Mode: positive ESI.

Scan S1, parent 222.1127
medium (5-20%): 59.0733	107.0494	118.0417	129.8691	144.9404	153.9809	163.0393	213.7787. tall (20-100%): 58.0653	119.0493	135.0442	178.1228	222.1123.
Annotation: Ion formula C12H16NO3+; adduct and structure open. Observed at 1.3 min.
Assigned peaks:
58.0653: C3H8N+ (loss of C9H8O3)
107.0494: C7H7O+ (loss of C5H9NO2)
118.0417: C8H6O+•
119.0493: C8H7O+ (loss of C4H9NO2)
135.0442: C8H7O2+ (loss of C4H9NO)
163.0393: C9H7O3+ (loss of C3H9N)
178.1228: C11H16NO+ (loss of CO2)
222.1123: precursor

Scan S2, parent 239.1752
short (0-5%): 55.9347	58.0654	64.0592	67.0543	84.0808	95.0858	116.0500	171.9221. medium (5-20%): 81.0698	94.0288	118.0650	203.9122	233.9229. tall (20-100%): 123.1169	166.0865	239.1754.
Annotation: Ion formula C13H23N2O2+; adduct and structure open. Observed at 1.4 min.
Possible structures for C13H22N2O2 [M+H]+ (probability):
1-(2,2,6,6-tetramethylpiperidin-4-yl)pyrrolidine-2,5-dione, CC1(C)CC(N2C(=O)CCC2=O)CC(C)(C)N1 38%
1-(2,2,6,6-tetramethylpiperidin-4-yl)pyrrolidine-2,4-dione, CC1(C)CC(N2CC(=O)CC2=O)CC(C)(C)N1 6%
methyl 2-cyano-2-(2,2,6,6-tetramethylpiperidin-4-yl)acetate, COC(=O)C(C#N)C1CC(C)(C)NC(C)(C)C1 4%
none of these 52%
Assigned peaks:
58.0654: C3H8N+ (loss of C10H15NO2)
67.0543: C5H7+ (loss of C8H16N2O2)
81.0698: C6H9+ (loss of C7H14N2O2)
84.0808: C5H10N+ (loss of C8H13NO2)
94.0288: C5H4NO+ (loss of C8H19NO)
95.0858: C7H11+ (loss of C6H12N2O2)
116.0500: C8H6N+ (loss of C5H17NO2)
118.0650: C8H8N+ (loss of C5H15NO2)
123.1169: C9H15+ (loss of C4H8N2O2)
166.0865: C9H12NO2+ (loss of C4H11N)
239.1754: precursor

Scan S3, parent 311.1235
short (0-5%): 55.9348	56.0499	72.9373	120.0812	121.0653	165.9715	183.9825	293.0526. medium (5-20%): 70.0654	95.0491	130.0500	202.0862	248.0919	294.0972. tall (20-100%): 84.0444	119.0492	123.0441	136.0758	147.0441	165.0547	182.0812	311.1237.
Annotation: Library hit: Glutamyltyrosine; C14H18N2O6; [M+H]+; NC(CCC(=O)NC(Cc1ccc(O)cc1)C(=O)O)C(=O)O. Belongs to Organic acids and derivatives > Carboxylic acids and derivatives. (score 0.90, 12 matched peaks). Observed at 1.4 min.
Assigned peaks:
84.0444: C4H6NO+
95.0491: C6H7O+
119.0492: C8H7O+ (loss of C6H12N2O5)
123.0441: C7H7O2+ (loss of C7H12N2O4)
130.0500: C5H8NO3+ (loss of C9H11NO3)
136.0758: C8H10NO+ tyrosine immonium
147.0441: C9H7O2+ (loss of C5H12N2O4)
165.0547: C9H9O3+ (loss of C5H10N2O3)
182.0812: C9H12NO3+ (loss of C5H7NO3)
202.0862: C12H12NO2+ (loss of C2H7NO4)
248.0919: C13H14NO4+ (loss of CH5NO2)
294.0972: C14H16NO6+ (loss of NH3)
311.1237: precursor

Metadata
Species: Mus musculus
MS platform: Q Exactive
Preparation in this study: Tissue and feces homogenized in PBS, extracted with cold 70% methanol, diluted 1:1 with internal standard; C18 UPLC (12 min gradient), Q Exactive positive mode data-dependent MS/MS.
This injection: material: ileum; extract: 70% methanol
Title: BAAT knockout mouse metabolome
